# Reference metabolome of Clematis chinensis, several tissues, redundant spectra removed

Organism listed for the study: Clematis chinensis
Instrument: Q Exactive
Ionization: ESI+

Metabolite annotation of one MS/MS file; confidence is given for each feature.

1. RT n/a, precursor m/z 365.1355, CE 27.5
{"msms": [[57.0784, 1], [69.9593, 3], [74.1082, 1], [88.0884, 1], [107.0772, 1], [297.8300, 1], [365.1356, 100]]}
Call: Unassigned.

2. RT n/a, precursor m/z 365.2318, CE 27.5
{"msms": [[55.0187, 7, "C3H3O+"], [55.0550, 28, "C4H7+"], [57.0344, 12, "C3H5O+"], [67.0549, 32, "C5H7+"], [69.0342, 13, "C4H5O+"], [69.0706, 41, "C5H9+"], [79.0548, 28, "C6H7+"], [81.0342, 5, "C5H5O+"], [81.0705, 26, "C6H9+"], [83.0496, 8, "C5H7O+"], [83.0861, 10, "C6H11+"], [91.0547, 14, "C7H7+"], [93.0703, 16, "C7H9+"], [95.0497, 8, "C6H7O+"], [95.0859, 9, "C7H11+"], [97.0288, 15, "C5H5O2+"], [97.1015, 14, "C7H13+"], [105.0703, 10, "C8H9+"], [107.0495, 6, "C7H7O+"], [107.0857, 14, "C8H11+"], [109.1015, 10, "C8H13+"], [117.0701, 5, "C9H9+"], [119.0855, 10, "C9H11+"], [121.1014, 4, "C9H13+"], [123.0804, 4, "C8H11O+"], [125.0962, 16, "C8H13O+"], [131.0856, 6, "C10H11+"], [133.1012, 7, "C10H13+"], [145.1013, 5, "C11H13+"], [147.0805, 5, "C10H11O+"], [189.1121, 6, "C9H17O4+ loss of C12H16O"], [223.1324, 34, "C13H19O3+ loss of C8H14O2"], [273.1844, 13, "C18H25O2+ loss of C3H8O3"], [291.1951, 100, "C18H27O3+ loss of C3H6O2"], [292.1991, 5], [365.2310, 40, "C21H33O5+ precursor"]]}
Call: The ion is C21H33O5+.

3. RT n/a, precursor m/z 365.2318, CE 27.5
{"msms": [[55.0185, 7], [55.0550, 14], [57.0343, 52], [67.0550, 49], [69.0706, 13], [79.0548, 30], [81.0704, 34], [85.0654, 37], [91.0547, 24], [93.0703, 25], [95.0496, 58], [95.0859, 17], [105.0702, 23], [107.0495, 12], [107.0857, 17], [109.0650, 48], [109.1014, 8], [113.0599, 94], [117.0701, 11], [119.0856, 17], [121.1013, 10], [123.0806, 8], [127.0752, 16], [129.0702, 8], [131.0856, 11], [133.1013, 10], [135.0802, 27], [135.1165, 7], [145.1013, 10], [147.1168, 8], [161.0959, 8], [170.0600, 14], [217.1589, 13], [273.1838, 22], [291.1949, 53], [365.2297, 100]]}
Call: Unassigned.

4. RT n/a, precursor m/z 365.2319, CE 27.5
{"msms": [[55.0185, 6, "C3H3O+"], [55.0550, 9, "C4H7+"], [57.0343, 55, "C3H5O+"], [67.0549, 49, "C5H7+"], [69.0707, 11, "C5H9+"], [79.0548, 24, "C6H7+"], [81.0705, 25, "C6H9+"], [85.0654, 32, "C5H9O+"], [91.0546, 21, "C7H7+"], [93.0704, 21, "C7H9+"], [95.0496, 54, "C6H7O+"], [95.0858, 14, "C7H11+"], [97.0652, 6, "C6H9O+"], [105.0700, 14, "C8H9+"], [107.0493, 10, "C7H7O+"], [107.0861, 14, "C8H11+"], [109.0650, 51, "C7H9O+"], [113.0599, 100, "C6H9O2+"], [117.0700, 9, "C9H9+"], [119.0858, 11, "C9H11+"], [121.1010, 5, "C9H13+"], [127.0753, 6, "C7H11O2+"], [131.0853, 10, "C10H11+"], [133.1014, 6, "C10H13+"], [135.0803, 28, "C9H11O+"], [135.1166, 7, "C10H15+"], [143.0853, 6, "C11H11+"], [145.1011, 8, "C11H13+"], [157.1009, 6, "C12H13+"], [161.0958, 8, "C11H13O+"], [170.0599, 9], [173.1328, 6, "C13H17+ loss of C8H16O5"], [217.1582, 13, "C15H21O+ loss of C6H12O4"], [273.1850, 20, "C18H25O2+ loss of C3H8O3"], [291.1950, 34, "C18H27O3+ loss of C3H6O2"], [365.2305, 52, "C21H33O5+ precursor"]]}
Call: The ion is C21H33O5+.

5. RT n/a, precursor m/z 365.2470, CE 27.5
{"msms": [[55.0550, 26, "C4H7+"], [67.0549, 35, "C5H7+"], [69.0706, 28, "C5H9+"], [79.0547, 45, "C6H7+"], [81.0704, 41, "C6H9+"], [91.0547, 50, "C7H7+"], [93.0704, 67, "C7H9+"], [95.0496, 48, "C6H7O+"], [95.0862, 40, "C7H11+"], [105.0701, 91, "C8H9+"], [107.0857, 51, "C8H11+"], [109.1015, 24, "C8H13+"], [117.0700, 29, "C9H9+"], [119.0855, 77, "C9H11+"], [121.1011, 48, "C9H13+"], [129.0699, 27, "C10H9+"], [131.0856, 46, "C10H11+"], [133.1012, 28, "C10H13+"], [142.0779, 23, "C11H10+•"], [143.0852, 48, "C11H11+"], [145.1009, 51, "C11H13+"], [155.0857, 30, "C12H11+"], [157.1003, 45], [159.1167, 36, "C12H15+"], [161.0965, 22, "C11H13O+"], [169.1013, 23, "C13H13+ loss of C12H20O2"], [171.1166, 33, "C13H15+ loss of C12H18O2"], [173.1325, 30, "C13H17+ loss of C12H16O2"], [183.1165, 44, "C14H15+ loss of C11H18O2"], [193.1013, 23, "C15H13+ loss of C10H20O2"], [195.1169, 29, "C15H15+ loss of C10H18O2"], [197.1331, 25, "C15H17+ loss of C10H16O2"], [207.1168, 31, "C16H15+ loss of C9H18O2"], [209.1326, 40, "C16H17+ loss of C9H16O2"], [347.2357, 28], [365.2459, 100, "C25H33O2+ precursor"]]}
Call: The ion is C25H33O2+.

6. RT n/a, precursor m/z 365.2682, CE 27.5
{"msms": [[55.0551, 5, "C4H7+"], [57.0706, 4, "C4H9+"], [67.0550, 8, "C5H7+"], [69.0705, 4, "C5H9+"], [69.9500, 1], [69.9540, 1], [79.0548, 5, "C6H7+"], [81.0704, 7, "C6H9+"], [82.0736, 1], [83.0860, 2, "C6H11+"], [85.0654, 4, "C5H9O+"], [91.0544, 2, "C7H7+"], [93.0703, 5, "C7H9+"], [94.0737, 2], [95.0496, 1], [95.0859, 5, "C7H11+"], [105.0702, 2, "C8H9+"], [107.0857, 4, "C8H11+"], [109.0651, 3, "C7H9O+"], [109.1014, 2, "C8H13+"], [121.1015, 2, "C9H13+"], [123.0804, 5, "C8H11O+"], [135.0802, 3, "C9H11O+"], [147.1166, 1], [151.0752, 4, "C9H11O2+"], [152.0833, 4], [165.0909, 14, "C10H13O2+"], [179.1066, 2, "C11H15O2+ loss of C11H22O2"], [221.1537, 2, "C14H21O2+ loss of C8H16O2"], [263.2008, 3, "C17H27O2+ loss of C5H10O2"], [305.2475, 4, "C20H33O2+ loss of C2H4O2"], [306.2500, 8], [319.2613, 4], [347.2575, 39, "C22H35O3+ loss of H2O"], [348.2613, 4], [365.2682, 100, "C22H37O4+ precursor"]]}
Call: The ion is C22H37O4+.

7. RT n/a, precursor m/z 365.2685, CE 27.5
{"msms": [[55.0187, 1], [55.0551, 2, "C4H7+"], [57.0707, 8, "C4H9+"], [61.9645, 1], [67.0550, 3, "C5H7+"], [69.0705, 1, "C5H9+"], [79.0547, 2, "C6H7+"], [81.0705, 2, "C6H9+"], [85.0654, 5, "C5H9O+"], [91.0548, 1, "C7H7+"], [93.0703, 2, "C7H9+"], [95.0859, 3, "C7H11+"], [97.0654, 1, "C6H9O+"], [105.0704, 2, "C8H9+"], [107.0856, 2, "C8H11+"], [109.0652, 4, "C7H9O+"], [109.1017, 1, "C8H13+"], [119.0859, 1, "C9H11+"], [123.0803, 5, "C8H11O+"], [124.0886, 1], [133.1008, 1, "C10H13+"], [135.0808, 2, "C9H11O+"], [151.0751, 4, "C9H11O2+"], [152.0832, 8, "C9H12O2+•"], [165.0910, 10, "C10H13O2+"], [179.1066, 1, "C11H15O2+ loss of C11H22O2"], [194.1300, 3, "C12H18O2+•"], [207.1387, 1, "C13H19O2+ loss of C9H18O2"], [221.1530, 1], [235.1688, 1, "C15H23O2+ loss of C7H14O2"], [263.2009, 6, "C17H27O2+ loss of C5H10O2"], [319.0727, 1], [319.2628, 2, "C21H35O2+ loss of CH2O2"], [347.2580, 23, "C22H35O3+ loss of H2O"], [348.2604, 3], [365.2683, 100, "C22H37O4+ precursor"]]}
Call: The ion is C22H37O4+.

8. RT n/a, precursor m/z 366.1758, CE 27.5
{"msms": [[53.0394, 6, "C4H5+"], [55.0187, 8, "C3H3O+"], [55.0550, 3], [57.0342, 5, "C3H5O+"], [61.0291, 6, "C2H5O2+"], [67.0549, 3], [68.9979, 3], [69.0342, 34, "C4H5O+"], [71.0497, 7, "C4H7O+"], [73.0292, 7, "C3H5O2+"], [79.0549, 3], [81.0341, 25, "C5H5O+"], [81.0705, 5, "C6H9+"], [84.0448, 2], [85.0290, 100, "C4H5O2+"], [87.0082, 45, "C3H3O3+"], [93.0703, 2], [95.0858, 3], [97.0288, 32, "C5H5O2+"], [99.0444, 14, "C5H7O2+"], [105.0185, 65, "C3H5O4+"], [108.0446, 3], [109.0286, 24, "C6H5O2+"], [109.1011, 2], [111.0803, 3], [127.0390, 68, "C6H7O3+"], [129.0184, 3], [145.0495, 36, "C6H9O4+"], [159.0287, 20, "C6H7O5+"], [189.0386, 3], [209.1174, 3], [213.0398, 2], [215.0820, 3], [231.0498, 22], [249.0607, 5, "C9H13O8+ loss of C6H15NO"], [295.1162, 3]]}
Call: C15H28NO9+; most likely C15H24O9 as [M+NH4]+. No structure assigned.
Possible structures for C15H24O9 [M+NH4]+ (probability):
- 0.43 CCC=CCCOC1OC(COC(=O)CC(=O)O)C(O)C(O)C1O
- 0.57 something else

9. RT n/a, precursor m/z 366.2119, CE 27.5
{"msms": [[55.0551, 5, "C4H7+"], [55.9482, 3], [57.0708, 7, "C4H9+"], [59.0818, 4], [67.0548, 14, "C5H7+"], [69.0343, 4], [69.0706, 11, "C5H9+"], [69.0901, 16], [69.0942, 6], [71.0499, 7, "C4H7O+"], [72.1006, 4], [79.0545, 4], [81.0705, 38, "C6H9+"], [83.0859, 4, "C6H11+"], [85.0291, 6, "C4H5O2+"], [85.0653, 25, "C5H9O+"], [93.0701, 3], [95.0495, 11, "C6H7O+"], [95.0859, 3], [107.0858, 4, "C8H11+"], [109.1014, 52, "C8H13+"], [123.1170, 38, "C9H15+"], [125.0962, 8, "C8H13O+"], [127.1118, 62, "C8H15O+"], [128.1145, 3], [133.1003, 3], [134.8566, 4], [151.1113, 7, "C10H15O+"], [169.1220, 100, "C10H17O2+ loss of C6H15NO6"], [185.0404, 5], [187.1327, 10, "C10H19O3+ loss of C6H13NO5"], [205.0840, 22], [246.9184, 4]]}
Call: C16H32NO8+; most likely C16H28O8 as [M+NH4]+. No structure assigned.

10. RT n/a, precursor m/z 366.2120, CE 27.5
{"msms": [[55.0551, 6, "C4H7+"], [57.0343, 8, "C3H5O+"], [67.0549, 27, "C5H7+"], [69.0343, 9, "C4H5O+"], [69.0707, 7, "C5H9+"], [71.0499, 42, "C4H7O+"], [72.0814, 4], [79.0550, 14, "C6H7+"], [81.0705, 29, "C6H9+"], [83.0499, 5, "C5H7O+"], [85.0290, 27, "C4H5O2+"], [85.0654, 46, "C5H9O+"], [91.0547, 30, "C7H7+"], [93.0704, 17, "C7H9+"], [95.0495, 5, "C6H7O+"], [95.0862, 5, "C7H11+"], [105.0702, 25, "C8H9+"], [107.0858, 20, "C8H11+"], [109.0652, 7, "C7H9O+"], [109.1013, 37, "C8H13+"], [119.0860, 4, "C9H11+"], [121.1015, 6, "C9H13+"], [125.0956, 5, "C8H13O+"], [133.1010, 54, "C10H13+"], [137.0595, 5, "C8H9O2+"], [148.0587, 4], [151.1116, 55, "C10H15O+"], [152.1153, 5], [162.0913, 5, "C10H12NO+"], [167.1077, 5, "C10H15O2+ loss of C6H17NO6"], [169.1223, 100, "C10H17O2+ loss of C6H15NO6"], [187.0505, 17], [187.0766, 5], [187.1328, 11, "C10H19O3+ loss of C6H13NO5"], [215.0815, 33], [222.9292, 4]]}
Call: C16H32NO8+; most likely C16H28O8 as [M+NH4]+. No structure assigned.

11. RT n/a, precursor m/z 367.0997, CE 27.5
{"msms": [[69.9987, 1], [147.0440, 2, "C9H7O2+"], [187.0366, 1, "C9H8NaO3+ loss of C6H12O6"], [189.0521, 1, "C9H10NaO3+ loss of C6H10O6"], [205.0470, 1, "C9H10NaO4+ loss of C6H10O5"], [367.0996, 100, "C15H20NaO9+ precursor"]]}
Call: The ion is C15H20NaO9+.
Possible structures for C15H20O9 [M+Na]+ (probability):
- 0.14 O=CC1=CCC2(O)C=COC(OC3OC(CO)C(O)C(O)C3O)C12
- 0.06 O=C(O)C(Cc1ccc(O)cc1)OC1OC(CO)C(O)C(O)C1O
- 0.05 O=C(O)C=CC1C=CC(=O)C(OC2OC(CO)C(O)C(O)C2O)C1
- 0.04 O=C(O)c1ccc(CCOC2OC(CO)C(O)C(O)C2O)cc1O
- 0.71 something else

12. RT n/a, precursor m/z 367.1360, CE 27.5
{"msms": [[133.0283, 2], [137.0598, 1], [159.0814, 1], [163.0382, 1], [185.0418, 25, "C6H10NaO5+ loss of C10H14O3"], [205.0833, 100, "C10H14NaO3+ loss of C6H10O5"], [206.0867, 2], [283.0596, 3], [367.1353, 60, "C16H24NaO8+ precursor"]]}
Call: C16H24NaO8+; most likely C16H24O8 as [M+Na]+. No structure assigned.
Possible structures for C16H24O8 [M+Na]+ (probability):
- 0.14 Dihydroconiferin, COc1cc(CCCO)ccc1OC1OC(CO)C(O)C(O)C1O
- 0.86 something else

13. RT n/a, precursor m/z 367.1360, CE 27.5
{"msms": [[133.0283, 2], [137.0598, 1], [159.0814, 1], [163.0382, 1], [185.0418, 25, "C6H10NaO5+ loss of C10H14O3"], [205.0833, 100, "C10H14NaO3+ loss of C6H10O5"], [206.0867, 2], [283.0596, 3], [367.1353, 60, "C16H24NaO8+ precursor"]]}
Call: C16H24NaO8+; most likely C16H24O8 as [M+Na]+. No structure assigned.
Possible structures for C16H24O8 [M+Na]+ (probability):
- 0.14 Dihydroconiferin, COc1cc(CCCO)ccc1OC1OC(CO)C(O)C(O)C1O
- 0.86 something else

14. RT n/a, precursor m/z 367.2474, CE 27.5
{"msms": [[55.0187, 7, "C3H3O+"], [55.0550, 42, "C4H7+"], [57.0343, 13, "C3H5O+"], [67.0549, 37, "C5H7+"], [69.0706, 11, "C5H9+"], [71.0862, 46, "C5H11+"], [79.0548, 30, "C6H7+"], [81.0342, 7, "C5H5O+"], [81.0705, 32, "C6H9+"], [83.0498, 7, "C5H7O+"], [83.0861, 13, "C6H11+"], [91.0546, 12, "C7H7+"], [93.0704, 16, "C7H9+"], [95.0496, 9, "C6H7O+"], [95.0859, 15, "C7H11+"], [97.1015, 24, "C7H13+"], [99.0808, 34, "C6H11O+"], [105.0701, 11, "C8H9+"], [107.0494, 4], [107.0858, 16, "C8H11+"], [109.0652, 4, "C7H9O+"], [109.1015, 10, "C8H13+"], [117.0703, 5, "C9H9+"], [119.0857, 6, "C9H11+"], [121.1014, 4, "C9H13+"], [125.0962, 25, "C8H13O+"], [133.1013, 7, "C10H13+"], [135.0803, 5, "C9H11O+"], [149.1325, 4, "C11H17+"], [159.1168, 4], [165.1276, 4, "C11H17O+"], [189.1117, 16, "C9H17O4+ loss of C12H18O"], [275.1997, 15, "C18H27O2+ loss of C3H8O3"], [293.2105, 100, "C18H29O3+ loss of C3H6O2"], [294.2136, 7], [367.2476, 23, "C21H35O5+ precursor"]]}
Call: The ion is C21H35O5+.

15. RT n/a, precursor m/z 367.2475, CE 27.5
{"msms": [[55.0186, 5, "C3H3O+"], [55.0550, 20, "C4H7+"], [57.0342, 8, "C3H5O+"], [59.0498, 3], [67.0549, 16, "C5H7+"], [69.0341, 3], [69.0705, 25, "C5H9+"], [71.0862, 27, "C5H11+"], [79.0547, 12, "C6H7+"], [81.0704, 13, "C6H9+"], [83.0496, 6, "C5H7O+"], [83.0860, 7, "C6H11+"], [91.0547, 8, "C7H7+"], [93.0702, 12, "C7H9+"], [95.0496, 6, "C6H7O+"], [95.0860, 9, "C7H11+"], [97.1015, 9, "C7H13+"], [99.0807, 20, "C6H11O+"], [105.0698, 7, "C8H9+"], [107.0859, 10, "C8H11+"], [109.1013, 7, "C8H13+"], [119.0853, 5, "C9H11+"], [121.0650, 4, "C8H9O+"], [121.1010, 4, "C9H13+"], [125.0959, 4, "C8H13O+"], [133.1008, 4, "C10H13+"], [145.1012, 3], [157.1011, 3], [167.1063, 4], [177.1265, 4], [189.1116, 5, "C9H17O4+ loss of C12H18O"], [275.2004, 9, "C18H27O2+ loss of C3H8O3"], [293.2105, 100, "C18H29O3+ loss of C3H6O2"], [294.2140, 5], [338.1001, 3], [367.2483, 24, "C21H35O5+ precursor"]]}
Call: The ion is C21H35O5+.

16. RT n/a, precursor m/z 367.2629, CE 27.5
{"msms": [[55.0550, 27, "C4H7+"], [67.0550, 47, "C5H7+"], [69.0706, 27, "C5H9+"], [79.0548, 38, "C6H7+"], [81.0705, 54, "C6H9+"], [91.0547, 67, "C7H7+"], [93.0703, 81, "C7H9+"], [95.0496, 42, "C6H7O+"], [95.0860, 60, "C7H11+"], [105.0702, 100, "C8H9+"], [107.0858, 65, "C8H11+"], [109.0651, 18, "C7H9O+"], [109.1014, 44, "C8H13+"], [117.0700, 24, "C9H9+"], [119.0856, 98, "C9H11+"], [121.1013, 48, "C9H13+"], [129.0700, 18, "C10H9+"], [131.0855, 59, "C10H11+"], [133.1011, 59, "C10H13+"], [135.0804, 18, "C9H11O+"], [135.1168, 19, "C10H15+"], [142.0777, 25, "C11H10+•"], [143.0854, 44, "C11H11+"], [145.1011, 69, "C11H13+"], [147.1165, 22, "C11H15+"], [149.0959, 17, "C10H13O+"], [156.0933, 18, "C12H12+•"], [157.1011, 55, "C12H13+"], [159.1167, 37, "C12H15+"], [161.0960, 40, "C11H13O+"], [169.1010, 23, "C13H13+ loss of C12H22O2"], [171.1167, 32, "C13H15+ loss of C12H20O2"], [173.1324, 26, "C13H17+ loss of C12H18O2"], [183.1169, 21, "C14H15+ loss of C11H20O2"], [197.1322, 17, "C15H17+ loss of C10H18O2"], [209.1321, 23, "C16H17+ loss of C9H18O2"]]}
Call: The ion is C25H35O2+. Likely class: Prenol lipids.

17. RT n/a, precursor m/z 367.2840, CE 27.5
{"msms": [[55.0550, 25, "C4H7+"], [57.0707, 11, "C4H9+"], [67.0550, 41, "C5H7+"], [68.0583, 7], [69.0705, 38, "C5H9+"], [70.0740, 6], [71.0862, 17, "C5H11+"], [79.0548, 16, "C6H7+"], [81.0704, 56, "C6H9+"], [82.0738, 8], [83.0860, 15, "C6H11+"], [91.0547, 13, "C7H7+"], [93.0703, 19, "C7H9+"], [95.0859, 44, "C7H11+"], [96.0894, 6], [99.0807, 17, "C6H11O+"], [105.0702, 9, "C8H9+"], [107.0857, 21, "C8H11+"], [109.0651, 9, "C7H9O+"], [109.1013, 15, "C8H13+"], [119.0856, 12, "C9H11+"], [121.1011, 8, "C9H13+"], [123.0804, 29, "C8H11O+"], [123.1170, 9, "C9H15+"], [133.1012, 13, "C10H13+"], [135.0804, 8, "C9H11O+"], [145.1010, 8, "C11H13+"], [179.1427, 34, "C12H19O+ loss of C10H20O3"], [251.2002, 7, "C16H27O2+ loss of C6H12O2"], [293.2101, 8, "C18H29O3+ loss of C4H10O"], [303.2660, 17], [307.2627, 15, "C20H35O2+ loss of C2H4O2"], [308.2658, 28], [331.2624, 43, "C22H35O2+ loss of 2 H2O"], [349.2732, 100, "C22H37O3+ loss of H2O"], [350.2761, 6]]}
Call: C22H39O4+; most likely C22H38O4 as [M+H]+. No structure assigned.

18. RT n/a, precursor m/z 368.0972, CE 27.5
{"msms": [[61.0290, 1], [69.0342, 3], [81.0340, 1], [85.0289, 6, "C4H5O2+"], [97.0289, 2], [127.0390, 1], [132.0442, 8, "C8H6NO+"], [145.0492, 1], [178.0496, 70, "C9H8NO3+ loss of C7H10O6"], [179.0535, 2], [206.0445, 100, "C10H8NO4+ loss of C6H10O5"], [207.0477, 3]]}
Call: The ion is C16H18NO9+.
